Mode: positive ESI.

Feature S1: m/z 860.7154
700.663,115
699.668,235
698.665,498 [C43H88NO5+ (C6H10O5 lost)]
692.596,127
681.660,461
680.937,97
680.792,113
680.655,999 [C43H86NO4+ (C6H12O6 lost)]
663.663,74
662.658,236 [C47H84N+ (C2H14O10 lost)]
546.643,88
328.320,165 [C20H42NO2+]
314.276,64
311.309,103
310.312,470
297.305,114
296.291,224
292.295,102
282.277,247 [C18H36NO+]
280.298,87 [C19H38N+]
264.279,87
252.273,67
240.059,64
217.078,71
184.894,74
173.205,64
162.905,77
90.053,79
Ion C49H98NO10+, likely [M+H]+ of C49H97NO10; structure open. Class: Sphingolipids. Observed at 9.6 min.

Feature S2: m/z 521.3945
521.393,809 [C30H53N2O5+ precursor]
504.393,351
503.381,956 [C30H51N2O4+ (H2O lost)]
486.378,251
485.374,999 [C30H49N2O3+ (2 H2O lost)]
406.294,82 [C24H40NO4+ (C6H13NO lost)]
353.243,83 [C19H33N2O4+ (C11H20O lost)]
339.266,148
321.256,234
296.209,85
271.190,82 [C15H27O4+]
245.185,88 [C12H25N2O3+]
243.169,80 [C12H23N2O3+]
213.165,98
203.142,75 [C14H19O+]
177.129,111
157.098,74
151.109,89
147.145,74
147.111,308
130.103,77
130.085,151 [C6H12NO2+]
129.103,340 [C6H13N2O+]
128.067,94
122.071,96
105.072,96
95.087,82
84.081,93 [C5H10N+]
Ion C30H53N2O5+, likely [M+H]+ of C30H52N2O5; structure open. Class: Steroids and steroid derivatives. Observed at 4.3 min.
Structure candidates for C30H52N2O5 [M+H]+, most likely first: CC(CCC(=O)NC(CCCCN)C(=O)O)C1CCC2C3C(O)CC4CCCCC4(C)C3CC(O)C12C (in silico), p=14% | Lys-DCA, CC(CCC(=O)NC(CCCCN)C(=O)O)C1CCC2C3CCC4CC(O)CCC4(C)C3CC(O)C12C, p=7% | CC(CCC(=O)NCCCCC(N)C(=O)O)C1CCC2C3C(O)CC4CC(O)CCC4(C)C3CCC12C (in silico), p=5% | not listed, p=74%

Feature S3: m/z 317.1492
289.158,103
272.137,45
271.142,112 [C16H19N2O2+ (CH2O2 lost)]
258.129,158
257.126,311 [C15H17N2O2+ (C2H4O2 lost)]
255.150,46
254.140,60
230.142,98
229.132,999 [C14H17N2O+ (C3H4O3 lost)]
228.122,58 [C11H18NO4+ (C6H3N lost)]
226.121,54 [C15H16NO+ (C2H5NO3 lost)]
217.132,52 [C13H17N2O+ (C4H4O3 lost)]
214.109,68
213.104,48
212.105,65
207.052,43
202.124,57
201.141,119
201.104,98
199.096,47 [C10H15O4+ (C7H6N2 lost)]
190.970,48
186.118,48
174.117,55
169.087,55
157.100,46 [C12H13+ (C5H8N2O4 lost)]
150.064,46
149.059,60 [C9H9O2+ (C8H12N2O2 lost)]
105.033,63 [C7H5O+]
Ion C17H21N2O4+, likely [M+H]+ of C17H20N2O4; structure open. Observed at 4.5 min.

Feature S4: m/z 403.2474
368.232,215 [C24H32O3+•]
367.226,999 [C24H31O3+ (2 H2O lost)]
349.213,879 [C24H29O2+ (3 H2O lost)]
339.230,731 [C23H31O2+ (CH2O2 + H2O lost)]
331.207,222
322.222,298
321.221,786 [C23H29O+ (CH6O4 lost)]
309.185,313 [C21H25O2+ (C3H10O3 lost)]
263.178,235
261.164,177
257.153,259 [C17H21O2+ (C7H14O3 lost)]
243.137,221 [C16H19O2+ (C8H16O3 lost)]
241.121,160 [C16H17O2+ (C8H18O3 lost)]
229.159,197
227.140,281
225.127,154 [C16H17O+ (C8H18O4 lost)]
221.129,226
213.126,299 [C15H17O+ (C9H18O4 lost)]
211.146,369 [C16H19+ (C8H16O5 lost)]
209.131,247 [C16H17+ (C8H18O5 lost)]
197.130,762
195.113,201
185.132,220 [C14H17+]
169.100,169
161.097,197
159.115,259
149.094,163
147.119,177
[M+H]+ of C24H34O5. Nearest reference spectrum Dehydrocholic acid, CC(CCC(=O)O)C1CCC2C3C(=O)CC4CC(=O)CCC4(C)C3CC(=O)C12C; the fit is partial, so an isomer is as likely. Class: Lipids and lipid-like molecules / Steroids and steroid derivatives. Observed at 4.7 min.

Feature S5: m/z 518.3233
518.323,103 [C26H49NO7P+ precursor]
501.330,57
500.332,108
434.294,23
421.716,24
415.271,23
384.937,25
356.025,25
335.278,33
335.255,28
331.903,26
299.196,22
261.138,24
258.110,45
240.158,25
196.972,23
189.129,27
185.073,39
184.073,999 [C5H15NO4P+]
163.106,27
139.040,23
125.078,23
125.038,31
125.002,65
107.082,23
107.028,27
104.107,269 [C5H14NO+]
84.080,23
[M+H]+ of LPC 18:3, C26H48NO7P (rule-based lipid annotation). Double-bond position and branching are not determined. Observed at 6.1 min.

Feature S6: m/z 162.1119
162.111,364 [C7H16NO3+ precursor]
107.055,71
103.097,142
103.038,408 [C4H7O3+ (C3H9N lost)]
102.092,999 [C5H12NO+ (C2H4O2 lost)]
100.035,79
99.062,55
99.043,80 [C5H7O2+ (C2H9NO lost)]
98.059,139 [C5H8NO+ (C2H8O2 lost)]
Ion formula C7H16NO3+; adduct and structure open. Class: Organonitrogen compounds. Observed at 0.3 min.

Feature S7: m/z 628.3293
625.047,56
417.228,75
416.221,307
415.219,999
397.215,56
365.185,35
318.169,71
302.138,66
300.153,43 [C13H22N3O5+]
285.133,77
284.196,31
284.124,689
279.079,41 [C21H11O+]
261.140,36
256.129,118
244.135,47
243.135,157 [C12H15N6+]
215.136,40
214.117,50 [C9H16N3O3+]
197.131,116 [C15H17+]
187.132,79 [C10H19O3+]
187.073,134 [C8H7N6+]
186.124,245 [C8H16N3O2+]
169.096,67 [C8H13N2O2+]
155.082,304 [C7H11N2O2+]
141.104,45
132.100,41
127.086,49 [C6H11N2O+]
Ion C27H46N7O10+, likely [M+H]+ of C27H45N7O10; structure open. Observed at 2.9 min.
Structure candidates for C27H45N7O10 [M+H]+, most likely first: CCC(C)C(NC(=O)C(CCC(=O)O)NC(=O)CNC(=O)C1CCCN1C(=O)C(NC(=O)C(N)CC(N)=O)C(C)C)C(=O)O (in silico), p=8% | CC(C)CC(NC(=O)C(CCC(=O)O)NC(=O)CNC(=O)C1CCCN1C(=O)C(NC(=O)C(N)CC(N)=O)C(C)C)C(=O)O (in silico), p=3% | not listed, p=89%

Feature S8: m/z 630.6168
414.394,53
344.770,57
299.065,68
296.080,60
283.268,56
282.278,174 [C18H36NO+]
265.272,269
264.266,999 [C18H34N+]
264.215,54
252.270,231
158.959,63
137.058,55 [C8H9O2+]
120.989,86
Fragments are those of a ceramide. Mass fits Cer 18:1;O2/24:1, C42H81NO3, as [M+H-H2O]+. Observed at 10.6 min.

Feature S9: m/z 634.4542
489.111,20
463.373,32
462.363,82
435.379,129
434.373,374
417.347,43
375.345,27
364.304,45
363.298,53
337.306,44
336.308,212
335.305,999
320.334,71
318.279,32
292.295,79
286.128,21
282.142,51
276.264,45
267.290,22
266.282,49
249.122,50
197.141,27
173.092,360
Unassigned. Observed at 7.1 min.

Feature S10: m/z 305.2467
287.237,187 [C20H31O+ (H2O lost)]
221.152,566 [C14H21O2+ (C6H12 lost)]
207.136,303 [C13H19O2+ (C7H14 lost)]
193.123,226
191.179,265 [C14H23+ (C6H10O2 lost)]
185.129,260
175.150,225
175.110,270
171.117,249
161.132,221 [C12H17+ (C8H16O2 lost)]
161.095,286 [C11H13O+ (C9H20O lost)]
157.101,251 [C12H13+ (C8H20O2 lost)]
149.131,352 [C11H17+ (C9H16O2 lost)]
147.116,999 [C11H15+ (C9H18O2 lost)]
143.088,190
135.115,287
133.099,422
131.088,496
129.071,236
121.101,862 [C9H13+ (C11H20O2 lost)]
119.084,623 [C9H11+ (C11H22O2 lost)]
117.070,370 [C9H9+ (C11H24O2 lost)]
107.085,767 [C8H11+ (C12H22O2 lost)]
105.070,724 [C8H9+]
95.090,224
93.069,794 [C7H9+]
91.053,557
81.071,196
Ion formula C20H33O2+; adduct and structure open. Observed at 7.9 min.

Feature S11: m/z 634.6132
634.606,39 [C41H80NO3+ precursor]
616.606,81
598.592,52 [C41H76NO+ (2 H2O lost)]
569.233,39
539.529,51
469.325,47
461.281,44
357.072,40
345.256,42
337.160,45
307.192,44
295.081,51
283.278,39
282.276,94
269.268,42
268.262,201 [C17H34NO+]
265.272,90
264.270,525
252.265,236
251.255,213
250.254,999
238.246,68
236.236,72 [C16H30N+]
226.159,38
216.189,39
207.081,42
161.135,39
154.078,59
Fragments are those of a ceramide. Mass fits Cer 41:2;O2, C41H79NO3, as [M+H]+. Observed at 9.7 min.

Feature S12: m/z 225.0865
225.086,153 [C10H13N2O4+ precursor]
207.114,28
207.071,22
177.075,27
166.085,22
165.096,34
163.087,64 [C9H11N2O+ (CH2O3 lost)]
162.113,25
162.091,20
158.071,25
150.052,21
149.072,54
146.095,21
140.054,63
139.050,424 [C6H7N2O2+ (C4H6O2 lost)]
136.076,58 [C8H10NO+ (C2H3NO3 lost)]
134.096,20
133.074,22
128.056,24
122.063,30
122.042,39
121.096,25
121.039,999 [C6H5N2O+ (C4H8O3 lost)]
120.083,38
119.055,24
117.072,20
109.066,23
93.045,226 [C5H5N2+ (C5H8O4 lost)]
Ion C10H13N2O4+, likely [M+H]+ of C10H12N2O4; structure open. Observed at 0.4 min.
Structure candidates for C10H12N2O4 [M+H]+, most likely first: CC(CC(=O)O)OC(=O)C=Cc1c[nH]cn1 (in silico), p=16% | 3-[1-(1-acetyloxyethyl)imidazol-4-yl]prop-2-enoic acid, CC(=O)OC(C)n1cnc(C=CC(=O)O)c1, p=7% | O=C(O)CCCOC(=O)C=Cc1c[nH]cn1 (in silico), p=3% | not listed, p=74%

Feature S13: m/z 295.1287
282.132,38
232.094,70
230.110,138
222.944,38
220.091,35
212.104,79
189.093,40
187.094,60
186.093,188
170.095,103 [C12H12N+ (C2H7NO5 lost)]
168.087,35
156.077,50
155.077,38
147.113,35
136.081,47
135.041,38
132.044,57 [C8H6NO+ (C6H13NO4 lost)]
131.090,41
131.048,86 [C9H7O+ (C5H12N2O4 lost)]
130.061,40
121.085,128
121.033,42
120.080,999 [C8H10N+ (C6H9NO5 lost)]
119.073,160 [C8H9N+•]
117.069,40 [C9H9+ (C5H10N2O5 lost)]
107.048,50 [C7H7O+ (C7H12N2O4 lost)]
106.071,43
103.056,219
Ion C14H19N2O5+, likely [M+H]+ of C14H18N2O5; structure open. Class: Carboxylic acids and derivatives. Observed at 1.3 min.
Structure candidates for C14H18N2O5 [M+H]+, most likely first: Glutamylphenylalanine, NC(CCC(=O)NC(Cc1ccccc1)C(=O)O)C(=O)O, p=38% | Gaburedin A, O=C(O)CCCNC(=O)NC(Cc1ccccc1)C(=O)O, p=4% | not listed, p=58%

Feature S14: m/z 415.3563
205.121,79 [C13H17O2+]
192.111,30
191.106,333 [C12H15O2+]
177.091,112 [C11H13O2+]
176.082,21
173.096,22
165.090,35
163.113,23
152.078,93
151.075,999 [C9H11O2+]
123.079,66 [C8H11O+]
Ion formula probably C28H47O2+. Class: Prenol lipids. Observed at 8.5 min.

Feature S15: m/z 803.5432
740.966,30
716.370,33
617.330,32
552.540,34
454.303,37
432.292,30
431.277,83
429.263,35
415.270,91
414.269,245
413.267,999
412.255,207 [C24H37NaO4+•]
411.248,356 [C24H36NaO4+]
411.169,31
410.248,38
410.165,64
409.238,46 [C26H33O4+]
409.158,71
392.290,32
391.281,71
382.191,39
355.271,34
240.136,31
237.122,40
136.074,90
129.101,65
120.083,85
86.097,32
Ion formula C48H76NaO8+; adduct and structure open. Class: Steroids and steroid derivatives. Observed at 5.7 min.

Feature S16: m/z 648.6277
630.613,40
283.279,34
282.278,177 [C18H36NO+]
266.273,23
265.272,203
264.268,999 [C18H34N+]
252.268,138 [C17H34N+]
ceramide; Cer 18:1;O2/24:1; C42H81NO3; [M+H]+. Observed at 10.6 min.

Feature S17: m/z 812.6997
796.662,58 [C47H90NO8+ (CH4 lost)]
795.676,158
794.686,70 [C48H92NO7+ (H2O lost)]
633.639,162
632.639,258
616.646,103
615.621,85
614.620,65 [C42H80NO+ (C6H14O7 lost)]
602.535,55 [C35H72NO6+]
544.178,62
401.093,60
368.412,57
318.988,51
282.281,181
266.055,52
265.273,255
264.268,999 [C18H34N+]
253.269,86
252.271,162
251.003,54
208.181,56
206.087,58
185.078,52
141.002,52 [C2H5O7+]
108.043,63
Lipid: HexCer 18:1;O2/24:0 (C48H93NO8, [M+H]+). Double-bond positions are not determined. Observed at 9.9 min.

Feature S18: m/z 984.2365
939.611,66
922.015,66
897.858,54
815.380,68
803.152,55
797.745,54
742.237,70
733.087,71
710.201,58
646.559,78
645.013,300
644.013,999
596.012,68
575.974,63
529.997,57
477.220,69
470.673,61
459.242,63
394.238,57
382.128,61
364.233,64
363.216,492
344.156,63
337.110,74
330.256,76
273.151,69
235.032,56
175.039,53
No confident match or formula. Observed at 2.6 min.

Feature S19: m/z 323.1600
262.112,82
251.107,41
245.127,64 [C14H17N2O2+ (C2H6O3 lost)]
242.119,40
237.130,41
234.067,48
220.077,71
206.064,99
202.108,46 [C9H16NO4+ (C7H7NO lost)]
200.080,42
195.039,71 [C8H7N2O4+ (C8H16O lost)]
182.080,183 [C9H12NO3+ (C7H11NO2 lost)]
181.083,41
177.000,48
176.111,45
171.081,42
165.075,182
164.070,942 [C9H10NO2+ (C7H13NO3 lost)]
163.120,47
162.105,39
153.090,54 [C9H13O2+ (C7H10N2O3 lost)]
149.047,55
137.078,189
136.075,999 [C8H10NO+ (C8H13NO4 lost)]
124.077,181
97.066,45
96.081,43 [C6H10N+]
81.070,39
Ion formula C16H23N2O5+; adduct and structure open. Observed at 3.1 min.

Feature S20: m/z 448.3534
431.346,92
430.343,293 [C26H44N3O2+ (H2O lost)]
413.335,42
412.332,103 [C26H42N3O+ (2 H2O lost)]
205.120,66
203.108,22
192.110,34
191.105,195
190.096,21
189.093,47
177.089,50 [C11H13O2+]
164.081,47 [C8H10N3O+]
163.079,25
152.080,152
151.114,22
151.074,999 [C9H11O2+]
150.067,150
137.057,21
135.079,29
123.083,32
C26H46N3O3+ fits the precursor and fragments; [M+H]+ of C26H45N3O3. Structure not assigned. Observed at 7.6 min.

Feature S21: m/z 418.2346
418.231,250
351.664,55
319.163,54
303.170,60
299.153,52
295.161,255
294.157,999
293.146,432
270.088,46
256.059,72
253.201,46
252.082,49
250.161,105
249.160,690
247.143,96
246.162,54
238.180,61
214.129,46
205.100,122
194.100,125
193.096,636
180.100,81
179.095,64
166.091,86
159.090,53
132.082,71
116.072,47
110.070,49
No confident match or formula. Observed at 3.5 min.

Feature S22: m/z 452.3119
452.311,999 [C24H42N3O5+ precursor]
450.297,26
434.291,12
409.318,26
408.319,58
407.307,93
406.305,487 [C23H40N3O3+ (CH2O2 lost)]
388.292,22
379.288,14
277.223,18
256.213,12
176.150,12
161.092,16
157.113,13
157.082,36
156.076,424 [C6H10N3O2+]
139.050,22
125.097,14
112.084,29
111.076,46
110.070,566 [C5H8N3+]
107.086,21
105.068,13
95.057,18
93.041,15
88.034,13
83.059,23 [C4H7N2+]
81.036,12
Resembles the [M+H]+ spectrum of FA 18:2 amide of histidine (m/z 418.3064); the precursor differs by +H2O2. Ion C24H42N3O5+, neutral C24H41N3O5. The formula is firmer than the structure. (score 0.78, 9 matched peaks). Observed at 4.5 min.

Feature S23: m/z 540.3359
523.320,32
522.327,62
505.320,111 [C29H47NO4S+•]
504.313,402 [C29H46NO4S+ (2 H2O lost)]
486.302,100 [C29H44NO3S+ (3 H2O lost)]
459.327,36
458.326,148
441.318,195
440.314,603 [C28H42NO3+ (CH8O3S lost)]
340.274,54
339.270,265 [C21H39OS+]
337.243,33
322.263,61
321.256,232
297.216,64
248.094,41 [C10H18NO4S+]
229.190,57
227.177,33
225.164,54 [C17H21+]
211.147,45 [C16H19+]
173.134,37
167.058,54
166.052,999 [C5H12NO3S+]
161.130,39
149.024,167
135.119,41
133.102,33
132.100,38
Ion C29H50NO6S+, likely [M+H]+ of C29H49NO6S; structure open. Class: Steroids and steroid derivatives. Observed at 5.1 min.
Structure candidates for C29H49NO6S [M+H]+, most likely first: CC(CCC(=O)NC(CCS(C)=O)C(=O)O)C1CCC2C3CCC4CC(O)CCC4(C)C3CC(O)C12C (in silico), p=19% | not listed, p=81%

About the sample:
Species: Mus musculus
Instrument: impact
Study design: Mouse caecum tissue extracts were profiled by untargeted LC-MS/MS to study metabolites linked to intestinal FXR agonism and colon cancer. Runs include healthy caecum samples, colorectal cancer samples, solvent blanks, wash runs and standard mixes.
Run details: health: healthy; material: caecum tissue; extract: methanol-water (1:1); method: C18 RP-UHPLC, Bruker Maxis Impact, positive ESI
Dataset: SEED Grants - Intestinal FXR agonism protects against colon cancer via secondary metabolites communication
